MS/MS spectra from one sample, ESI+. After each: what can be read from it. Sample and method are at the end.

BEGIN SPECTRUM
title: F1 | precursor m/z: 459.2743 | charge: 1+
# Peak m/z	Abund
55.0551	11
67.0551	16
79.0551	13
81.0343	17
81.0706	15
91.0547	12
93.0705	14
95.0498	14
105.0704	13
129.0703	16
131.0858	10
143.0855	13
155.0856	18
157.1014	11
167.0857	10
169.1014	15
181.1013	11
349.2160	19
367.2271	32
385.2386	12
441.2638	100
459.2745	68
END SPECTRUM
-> Composition C27H39O6+; not identified further. Class: Steroids and steroid derivatives. Energy setting: 27.5.
Fragment ions: 459.2745 C27H39O6+ (precursor) | 441.2638 C27H37O5+ (H2O lost) | 385.2386 C24H33O4+ (C3H6O2 lost) | 367.2271 C24H31O3+ (C3H8O3 lost) | 349.2160 C24H29O2+ | 181.1013 C14H13+ | 169.1014 C13H13+ | 167.0857 C13H11+ | 157.1014 C12H13+ | 155.0856 C12H11+ | 143.0855 C11H11+ | 131.0858 C10H11+ | 129.0703 C10H9+ | 105.0704 C8H9+ | 95.0498 C6H7O+ | 93.0705 C7H9+ | 91.0547 C7H7+ | 81.0706 C6H9+ | 81.0343 C5H5O+ | 79.0551 C6H7+ | 67.0551 C5H7+ | 55.0551 C4H7+

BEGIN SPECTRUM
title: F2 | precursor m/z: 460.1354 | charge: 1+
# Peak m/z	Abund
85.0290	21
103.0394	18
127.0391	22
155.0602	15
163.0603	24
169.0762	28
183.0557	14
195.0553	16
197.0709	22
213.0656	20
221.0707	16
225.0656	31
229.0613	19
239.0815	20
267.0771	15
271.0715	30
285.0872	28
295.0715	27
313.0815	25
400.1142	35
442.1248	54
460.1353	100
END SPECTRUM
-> Ion formula probably C21H22N3O9+. Energy setting: 27.5.
Fragment ions: 460.1353 C21H22N3O9+ (precursor) | 442.1248 C21H20N3O8+ (H2O lost) | 400.1142 C19H18N3O7+ (C2H4O2 lost) | 295.0715 C16H11N2O4+ | 285.0872 C15H13N2O4+ | 271.0715 C14H11N2O4+ | 267.0771 C15H11N2O3+ | 239.0815 C14H11N2O2+ | 229.0613 C12H9N2O3+ | 225.0656 C13H9N2O2+ | 221.0707 C14H9N2O+ | 213.0656 C12H9N2O2+ | 197.0709 C12H9N2O+ | 195.0553 C12H7N2O+ | 183.0557 C11H7N2O+ | 169.0762 C11H9N2+ | 163.0603 C6H11O5+ | 155.0602 C10H7N2+ | 127.0391 C6H7O3+ | 103.0394 C4H7O3+ | 85.0290 C4H5O2+

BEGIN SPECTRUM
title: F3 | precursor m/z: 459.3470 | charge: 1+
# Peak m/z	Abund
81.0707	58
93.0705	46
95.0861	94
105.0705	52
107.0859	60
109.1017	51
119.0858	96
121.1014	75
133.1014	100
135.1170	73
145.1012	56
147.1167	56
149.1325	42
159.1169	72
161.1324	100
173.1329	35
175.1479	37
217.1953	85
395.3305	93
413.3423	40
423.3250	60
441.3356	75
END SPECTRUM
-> Ion C29H47O4+, likely [M+H]+ of C29H46O4; structure open. Class: Prenol lipids. Energy setting: 27.5.
Chance of each structure for C29H46O4 [M+H]+: 17% Platanic acid, CC(=O)C1CCC2(C(=O)O)CCC3(C)C(CCC4C5(C)CCC(O)C(C)(C)C5CCC43C)C12 | 83% other
Fragment ions: 413.3423 C28H45O2+ (CH2O2 lost) | 395.3305 C28H43O+ (CH2O2 + H2O lost) | 217.1953 C16H25+ | 175.1479 C13H19+ | 173.1329 C13H17+ | 161.1324 C12H17+ | 159.1169 C12H15+ | 149.1325 C11H17+ | 147.1167 C11H15+ | 145.1012 C11H13+ | 135.1170 C10H15+ | 133.1014 C10H13+ | 121.1014 C9H13+ | 119.0858 C9H11+ | 109.1017 C8H13+ | 107.0859 C8H11+ | 105.0705 C8H9+ | 95.0861 C7H11+ | 93.0705 C7H9+ | 81.0707 C6H9+

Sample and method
Source given for the study: Musa balbisiana
MS platform: Q Exactive
Dataset: Reference metabolome of Musa balbisiana, several tissues, redundant spectra removed
